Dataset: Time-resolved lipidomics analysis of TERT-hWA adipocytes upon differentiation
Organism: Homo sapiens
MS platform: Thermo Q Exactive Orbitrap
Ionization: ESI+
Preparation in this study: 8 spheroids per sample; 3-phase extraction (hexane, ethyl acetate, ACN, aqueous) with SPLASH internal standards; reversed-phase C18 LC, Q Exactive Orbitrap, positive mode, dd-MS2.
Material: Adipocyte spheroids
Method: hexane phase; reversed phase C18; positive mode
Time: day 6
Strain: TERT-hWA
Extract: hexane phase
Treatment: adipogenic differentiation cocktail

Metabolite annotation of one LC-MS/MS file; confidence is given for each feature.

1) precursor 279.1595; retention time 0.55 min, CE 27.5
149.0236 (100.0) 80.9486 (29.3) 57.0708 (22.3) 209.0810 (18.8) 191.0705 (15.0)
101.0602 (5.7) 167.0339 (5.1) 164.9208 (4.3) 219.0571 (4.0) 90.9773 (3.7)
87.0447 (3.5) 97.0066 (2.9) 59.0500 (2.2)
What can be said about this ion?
Likely formula C16H22O4 ([M+H]+, ion C16H23O4+). (p = 0.94).
Peaks: 57.0708 C4H9+ | 101.0602 C5H9O2+ (C11H14O2 lost) | 149.0236 C8H5O3+ (C8H18O lost) | 167.0339 C8H7O4+ (C8H16 lost) | 191.0705 C11H11O3+ (C5H12O lost) | 209.0810 C11H13O4+ (C5H10 lost)
Structure candidates for C16H22O4 [M+H]+, most likely first: 2-O-pentan-2-yl 1-O-propyl benzene-1,2-dicarboxylate, CCCOC(=O)c1ccccc1C(=O)OC(C)CCC: 0.06 | Dibutyl phthalate, CCCCOC(=O)c1ccccc1C(=O)OCCCC: 0.04 | Diisobutyl phthalate, CC(C)COC(=O)c1ccccc1C(=O)OCC(C)C: 0.03 | something else: 0.87

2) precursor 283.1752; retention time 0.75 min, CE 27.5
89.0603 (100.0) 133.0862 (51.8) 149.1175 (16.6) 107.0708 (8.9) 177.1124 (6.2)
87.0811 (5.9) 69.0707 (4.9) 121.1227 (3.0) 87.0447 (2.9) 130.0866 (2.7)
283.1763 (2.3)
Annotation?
Level 2: Hexaethylene glycol | C12H26O7 | [M+H]+ | OCCOCCOCCOCCOCCOCCO.
Peaks: 87.0447 C4H7O2+ (C8H20O5 lost) | 89.0603 C4H9O2+ (piece *CCOCCO) | 133.0862 C6H13O3+ (piece *CCOCCOCCO) | 177.1124 C8H17O4+ (piece *CCOCCOCCOCCO) | 283.1763 precursor

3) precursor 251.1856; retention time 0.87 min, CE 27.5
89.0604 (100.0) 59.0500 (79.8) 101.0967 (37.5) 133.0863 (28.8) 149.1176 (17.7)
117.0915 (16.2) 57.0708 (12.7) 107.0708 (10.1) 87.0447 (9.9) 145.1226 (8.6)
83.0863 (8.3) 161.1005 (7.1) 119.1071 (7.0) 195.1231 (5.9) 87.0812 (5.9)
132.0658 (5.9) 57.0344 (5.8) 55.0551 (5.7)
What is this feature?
Likely formula C12H26O5 ([M+H]+, ion C12H27O5+). (p = 0.99).
Peaks: 55.0551 C4H7+ (C8H20O5 lost) | 57.0344 C3H5O+ (C9H22O4 lost) | 57.0708 C4H9+ (C8H18O5 lost) | 59.0500 C3H7O+ (C9H20O4 lost) | 83.0863 C6H11+ (C6H16O5 lost) | 87.0447 C4H7O2+ (C8H20O3 lost) | 87.0812 C5H11O+ (C7H16O4 lost) | 89.0604 C4H9O2+ (C8H18O3 lost) | 101.0967 C6H13O+ (C6H14O4 lost) | 107.0708 C4H11O3+ (C8H16O2 lost) | 117.0915 C6H13O2+ (C6H14O3 lost) | 119.1071 C6H15O2+ (C6H12O3 lost) | 133.0863 C6H13O3+ (C6H14O2 lost) | 145.1226 C8H17O2+ (C4H10O3 lost) | 149.1176 C7H17O3+ (C5H10O2 lost) | 195.1231 C8H19O5+ (C4H8 lost)
Structure candidates for C12H26O5 [M+H]+, most likely first: Tetraethyleneglycol monobutyl ether, CCCCOCCOCCOCCOCCO: 0.24 | something else: 0.76

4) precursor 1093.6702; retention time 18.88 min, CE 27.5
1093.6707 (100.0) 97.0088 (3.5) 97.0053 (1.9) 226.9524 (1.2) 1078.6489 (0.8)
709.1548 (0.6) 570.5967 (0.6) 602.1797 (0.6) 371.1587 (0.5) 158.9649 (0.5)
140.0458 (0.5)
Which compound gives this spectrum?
Unknown.

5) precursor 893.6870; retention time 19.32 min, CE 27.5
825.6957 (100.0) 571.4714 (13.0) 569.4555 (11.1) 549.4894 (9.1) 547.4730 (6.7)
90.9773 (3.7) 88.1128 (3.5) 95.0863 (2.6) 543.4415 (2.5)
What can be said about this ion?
No confident match or formula.
